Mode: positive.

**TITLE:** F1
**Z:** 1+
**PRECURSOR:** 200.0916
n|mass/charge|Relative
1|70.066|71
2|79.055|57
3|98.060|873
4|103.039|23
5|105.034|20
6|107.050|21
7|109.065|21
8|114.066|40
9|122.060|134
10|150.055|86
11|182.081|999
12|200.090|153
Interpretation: Fragment formulas: 182.081 C9H12NO3+, 98.060 C5H8NO+. The ion is C9H14NO4+. Retention 104 s.

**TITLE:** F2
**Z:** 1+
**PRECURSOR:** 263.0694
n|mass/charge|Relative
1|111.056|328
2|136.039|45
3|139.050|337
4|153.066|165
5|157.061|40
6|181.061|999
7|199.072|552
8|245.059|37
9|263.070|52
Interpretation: Tentative composition C9H15N2O5S+. Retention 106 s.

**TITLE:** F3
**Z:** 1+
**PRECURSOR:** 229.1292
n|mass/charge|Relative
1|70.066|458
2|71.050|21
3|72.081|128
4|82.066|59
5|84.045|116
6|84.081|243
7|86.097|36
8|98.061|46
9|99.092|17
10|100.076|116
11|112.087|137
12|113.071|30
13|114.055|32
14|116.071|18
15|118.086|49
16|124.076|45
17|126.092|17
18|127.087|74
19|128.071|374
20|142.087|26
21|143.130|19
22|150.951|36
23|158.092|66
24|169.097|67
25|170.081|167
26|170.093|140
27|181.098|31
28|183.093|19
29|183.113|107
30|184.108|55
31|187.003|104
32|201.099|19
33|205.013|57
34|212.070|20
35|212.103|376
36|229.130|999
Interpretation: C9H17N4O3+; most likely C9H16N4O3 as [M+H]+. No structure assigned. Retention 107 s.

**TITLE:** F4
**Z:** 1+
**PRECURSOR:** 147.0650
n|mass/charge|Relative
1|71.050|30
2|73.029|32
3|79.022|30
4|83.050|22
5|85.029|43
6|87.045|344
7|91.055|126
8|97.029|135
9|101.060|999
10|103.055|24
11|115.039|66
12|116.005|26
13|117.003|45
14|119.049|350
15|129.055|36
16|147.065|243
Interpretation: C6H11O4+; most likely C6H10O4 as [M+H]+. No structure assigned. Retention 109 s.

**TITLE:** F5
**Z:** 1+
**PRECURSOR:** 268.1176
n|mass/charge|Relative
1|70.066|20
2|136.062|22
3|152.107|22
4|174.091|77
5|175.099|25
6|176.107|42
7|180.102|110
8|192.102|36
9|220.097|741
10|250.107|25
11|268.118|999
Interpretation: Tentative composition C13H18NO5+. Retention 113 s.

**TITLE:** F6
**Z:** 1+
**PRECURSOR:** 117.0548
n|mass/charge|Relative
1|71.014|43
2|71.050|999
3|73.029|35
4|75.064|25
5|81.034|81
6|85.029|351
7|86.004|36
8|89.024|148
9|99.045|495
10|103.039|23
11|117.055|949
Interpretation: C5H9O3+; most likely C5H8O3 as [M+H]+. No structure assigned. Retention 119 s.

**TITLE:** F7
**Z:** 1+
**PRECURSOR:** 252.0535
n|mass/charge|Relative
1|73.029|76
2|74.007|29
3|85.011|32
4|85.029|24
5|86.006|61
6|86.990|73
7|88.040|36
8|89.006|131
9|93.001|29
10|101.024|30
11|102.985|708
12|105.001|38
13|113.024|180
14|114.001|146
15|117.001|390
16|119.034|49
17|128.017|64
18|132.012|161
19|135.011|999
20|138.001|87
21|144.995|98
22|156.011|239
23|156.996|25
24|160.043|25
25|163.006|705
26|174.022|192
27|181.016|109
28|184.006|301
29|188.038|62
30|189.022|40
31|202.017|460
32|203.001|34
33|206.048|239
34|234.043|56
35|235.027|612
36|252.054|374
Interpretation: C8H14NO6S+; most likely C8H13NO6S as [M+H]+. No structure assigned. Likely class: Carboxylic acids and derivatives. Retention 124 s.
Chance of each structure for C8H13NO6S [M+H]+: COC(=O)CC(SCC(N)C(=O)O)C(=O)O 0.11 | COC(=O)C(CC(=O)O)SCC(N)C(=O)O 0.09 | something else 0.80

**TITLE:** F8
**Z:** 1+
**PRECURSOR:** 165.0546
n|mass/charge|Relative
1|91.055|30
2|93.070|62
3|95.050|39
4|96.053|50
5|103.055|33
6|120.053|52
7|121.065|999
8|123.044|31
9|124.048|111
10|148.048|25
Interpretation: Main product ions: 121.065 C8H9O+, 93.070 C7H9+. The ion is C9H9O3+. Retention 125 s.

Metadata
Species named by the depositors: Streptomyces
Instrument: Q Exactive
Extract: methanol
Genotype: wild type
Title: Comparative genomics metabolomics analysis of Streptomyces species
